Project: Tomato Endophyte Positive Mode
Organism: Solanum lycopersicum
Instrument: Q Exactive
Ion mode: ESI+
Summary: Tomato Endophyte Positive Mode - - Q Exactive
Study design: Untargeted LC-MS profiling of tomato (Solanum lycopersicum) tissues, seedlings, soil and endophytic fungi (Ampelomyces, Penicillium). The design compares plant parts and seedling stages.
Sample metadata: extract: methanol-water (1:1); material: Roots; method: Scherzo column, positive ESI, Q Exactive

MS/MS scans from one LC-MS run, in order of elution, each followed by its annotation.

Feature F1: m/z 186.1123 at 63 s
82.065 124 C5H8N+, 84.081 998 C5H10N+
85.029 37, 108.081 52 C7H10N+ (loss of C2H6O3)
114.055 51 C5H8NO2+ (loss of C4H8O), 122.096 47 C8H12N+ (loss of CH2O2 + H2O)
126.091 253 C7H12NO+ (loss of C2H4O2), 150.091 33
168.102 72 C9H14NO2+ (loss of H2O), 186.112 999 C9H16NO3+ precursor
Assignment: Ion formula C9H16NO3+; adduct and structure open.

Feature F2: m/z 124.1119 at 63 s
78.063 50, 82.065 46 C5H8N+ (loss of C3H6)
83.073 21, 93.070 48 C7H9+ (loss of CH5N)
95.085 13 C7H11+ (loss of CH3N), 96.044 19
96.081 201 C6H10N+ (loss of C2H4), 110.047 13
117.102 36, 124.112 999 C8H14N+ precursor
Assignment: Ion formula C8H14N+; adduct and structure open.

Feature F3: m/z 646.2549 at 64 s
79.054 91 C6H7+, 85.028 342 C4H5O2+
97.028 100 C5H5O2+, 98.060 100 C5H8NO+
125.060 447 C7H9O2+, 127.039 97 C6H7O3+
142.086 967 C7H12NO2+, 145.050 128 C6H9O4+
160.097 999 C7H14NO3+, 322.149 74 C13H24NO8+
Assignment: Ion formula C25H44NO18+; adduct and structure open. Likely class: Organooxygen compounds.

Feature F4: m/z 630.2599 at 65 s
71.049 163 C4H7O+, 79.054 98 C6H7+
85.028 304 C4H5O2+, 98.060 103 C5H8NO+
116.071 45 C5H10NO2+, 125.060 454 C7H9O2+
129.055 103 C6H9O3+, 142.086 999 C7H12NO2+
160.097 971 C7H14NO3+, 322.149 45 C13H24NO8+
Assignment: Ion formula C25H44NO17+; adduct and structure open. Likely class: Organooxygen compounds.

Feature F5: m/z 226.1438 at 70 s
84.081 48 C5H10N+, 93.070 47 C7H9+
96.081 56 C6H10N+, 110.096 62 C7H12N+
117.054 21 C5H9O3+, 124.112 383 C8H14N+
166.123 103 C10H16NO+ (loss of C2H4O2), 198.113 29 C10H16NO3+ (loss of C2H4)
208.133 38 C12H18NO2+ (loss of H2O), 226.144 999 C12H20NO3+ precursor
Assignment: Ion formula C12H20NO3+; adduct and structure open.

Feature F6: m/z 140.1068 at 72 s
82.065 396 C5H8N+ (loss of C3H6O), 83.049 155 C5H7O+ (loss of C3H7N)
93.070 24 C7H9+ (loss of CH5NO), 98.096 26 C6H12N+ (loss of C2H2O)
110.096 180 C7H12N+ (loss of CH2O), 112.039 20
112.076 28 C6H10NO+ (loss of C2H4), 122.043 35
122.096 30 C8H12N+ (loss of H2O), 140.107 999 C8H14NO+ precursor
Assignment: Ion formula C8H14NO+; adduct and structure open.

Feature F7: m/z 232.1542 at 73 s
84.081 48 C5H10N+, 85.029 13 C4H5O2+
114.055 29 C5H8NO2+, 126.091 20 C7H12NO+
142.123 100 C8H16NO+ (loss of C3H6O3), 168.138 31 C10H18NO+ (loss of CH2O2 + H2O)
172.097 289 C8H14NO3+ (loss of C3H8O), 186.149 35 C10H20NO2+ (loss of CH2O2)
214.144 38 C11H20NO3+ (loss of H2O), 232.154 999 C11H22NO4+ precursor
Assignment: Ion formula C11H22NO4+; adduct and structure open.

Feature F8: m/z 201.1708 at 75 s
72.081 179 C4H10N+, 86.060 109 C4H8NO+
127.123 320 C7H15N2+ (loss of C2H6N2O), 128.107 999 C7H14NO+ (loss of C2H7N3)
129.102 116 C6H13N2O+ (loss of C3H8N2), 142.123 68 C8H16NO+ (loss of CH5N3)
145.134 227 C7H17N2O+ (loss of C2H4N2), 170.129 181 C8H16N3O+ (loss of CH5N)
184.145 189 C9H18N3O+ (loss of NH3), 201.171 744 C9H21N4O+ precursor
Assignment: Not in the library, but it fragments like C3:0 Agmatine (CCC(=O)NCCCCN=C(N)N) offset by +14.0157 = +CH2. Likely C9H20N4O, observed as [M+H]+. Reads as one more CH2 (methylated form or homolog). The link is tentative.

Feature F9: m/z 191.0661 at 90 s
70.029 999 C3H4NO+, 74.024 524 C2H4NO2+
76.040 734 C2H6NO2+, 88.039 142 C3H6NO2+
116.986 102, 119.018 123
134.996 103, 145.061 706 C5H9N2O3+ (loss of CH2O2)
146.996 99, 191.067 147 C6H11N2O5+ precursor
Assignment: Ion C6H11N2O5+, likely [M+H]+ of C6H10N2O5; structure open.
Ranked candidates for C6H10N2O5 [M+H]+: H-ASP(GLY-OH)-OH, NC(CC(=O)NCC(=O)O)C(=O)O (40%) | NC(CC(=O)O)C(=O)NCC(=O)O (11%) | not listed (49%)

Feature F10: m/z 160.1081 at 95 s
74.072 102, 86.060 309 C4H8NO+ (loss of C2H6N2O)
87.044 564 C4H7O2+ (loss of C2H7N3), 104.071 360 C4H10NO2+ (loss of C2H4N2)
113.964 100, 114.091 44
125.071 175 C6H9N2O+ (loss of H2O + NH3), 131.974 69
142.086 41, 160.108 999 C6H14N3O2+ precursor
Assignment: Ion C6H14N3O2+, likely [M+H]+ of C6H13N3O2; structure open. Likely class: Carboxylic acids and derivatives.
Ranked candidates for C6H13N3O2 [M+H]+: 4-[(N'-methylcarbamimidoyl)amino]butanoic acid, CN=C(N)NCCCC(=O)O (48%) | not listed (52%)

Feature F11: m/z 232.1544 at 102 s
84.081 36 C5H10N+, 93.070 9
114.055 26 C5H8NO2+, 126.091 22 C7H12NO+
142.123 104 C8H16NO+ (loss of C3H6O3), 168.138 35 C10H18NO+ (loss of CH2O2 + H2O)
172.097 305 C8H14NO3+ (loss of C3H8O), 186.149 35 C10H20NO2+ (loss of CH2O2)
214.144 38 C11H20NO3+ (loss of H2O), 232.154 999 C11H22NO4+ precursor
Assignment: Ion formula C11H22NO4+; adduct and structure open.

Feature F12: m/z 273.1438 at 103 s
82.065 184 C5H8N+, 84.045 597 C4H6NO+
100.076 170 C5H10NO+, 109.065 426 C7H9O+
126.091 999 C7H12NO+, 127.075 229 C7H11O2+
130.050 406 C5H8NO3+, 144.102 783 C7H14NO2+
256.118 363 C12H18NO5+ (loss of NH3), 273.144 674 C12H21N2O5+ precursor
Assignment: Ion C12H21N2O5+, likely [M+H]+ of C12H20N2O5; structure open. Likely class: Carboxylic acids and derivatives.

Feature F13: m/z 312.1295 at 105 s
84.081 290 C5H10N+, 85.029 23
133.051 30, 150.078 999 C6H8N5+
182.118 49 C10H16NO2+, 312.130 271 C12H18N5O5+ precursor
Assignment: Ion C12H18N5O5+, likely [M+H]+ of C12H17N5O5; structure open.

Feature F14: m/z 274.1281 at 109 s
82.065 47 C5H8N+, 84.081 518 C5H10N+
98.060 59 C5H8NO+, 126.091 175 C7H12NO+
168.102 46 C9H14NO2+, 170.081 73 C8H12NO3+
186.113 999 C9H16NO3+ (loss of C3H4O3), 199.071 42
230.139 49 C11H20NO4+ (loss of CO2), 274.128 777 C12H20NO6+ precursor
Assignment: Tentative composition C12H20NO6+.

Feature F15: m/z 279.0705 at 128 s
71.013 26, 81.034 33
85.028 45 C4H5O2+, 89.023 50 C3H5O3+
97.028 999 C5H5O2+, 99.044 35
109.028 107 C6H5O2+, 127.039 154 C6H7O3+
145.050 33, 219.057 27
Assignment: Ion formula C10H15O9+; adduct and structure open.

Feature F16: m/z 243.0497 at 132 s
71.013 23, 81.034 264 C5H5O+
89.023 21, 99.008 25
109.028 999 C6H5O2+, 127.039 118 C6H7O3+
Assignment: Ion formula C10H11O7+; adduct and structure open.

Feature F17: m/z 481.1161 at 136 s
185.042 26, 203.053 72 C6H12NaO6+
229.032 41 C7H10NaO7+, 255.047 31 C9H12NaO7+
273.058 38 C9H14NaO8+, 283.042 59 C10H12NaO8+
301.052 460 C10H14NaO9+, 319.063 718 C10H16NaO10+
481.116 999 C16H26NaO15+ precursor
Assignment: Ion C16H26NaO15+, likely [M+Na]+ of C16H26O15; structure open.

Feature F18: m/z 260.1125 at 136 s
82.065 21, 84.081 209 C5H10N+
87.044 26, 126.091 105 C7H12NO+
144.102 35, 172.097 999 C8H14NO3+ (loss of C3H4O3)
214.107 32, 260.113 383 C11H18NO6+ precursor
Assignment: Ion formula C11H18NO6+; adduct and structure open.

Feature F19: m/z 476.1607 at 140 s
81.034 117 C5H5O+, 85.029 114 C4H5O2+
89.023 77 C3H5O3+, 97.028 999 C5H5O2+
99.044 80 C5H7O2+, 109.028 957 C6H5O2+
127.039 383 C6H7O3+, 145.050 125 C6H9O4+
243.050 107 C10H11O7+, 279.071 357 C10H15O9+
Assignment: Ion C16H30NO15+, likely [M+NH4]+ of C16H26O15; structure open. Likely class: Saccharolipids.
Ranked candidates for C16H26O15 [M+NH4]+: O=C(O)CC(O)C(=O)OCC1(OC2OC(CO)C(O)C(O)C2O)OC(CO)C(O)C1O (11%) | O=C(O)CC(O)C(=O)OCC1OC(OC2(CO)OC(CO)C(O)C2O)C(O)C(O)C1O (in silico) (8%) | O=C(O)CC(O)C(=O)OCC1OC(O)C(O)C(O)C1OC1OC(CO)C(O)C(O)C1O (7%) | not listed (74%)

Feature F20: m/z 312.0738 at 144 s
74.006 186 C2H4NS+, 109.028 40 C6H5O2+
120.011 999 C3H6NO2S+, 141.001 38
159.011 43 C6H7O3S+, 180.088 41
223.027 40 C7H11O6S+ (loss of C3H7NO2), 294.064 67 C10H16NO7S+ (loss of H2O)
295.047 147 C10H15O8S+ (loss of NH3), 312.074 120 C10H18NO8S+ precursor
Assignment: Formula only (level 4): ion C10H18NO8S+; adduct uncertain.
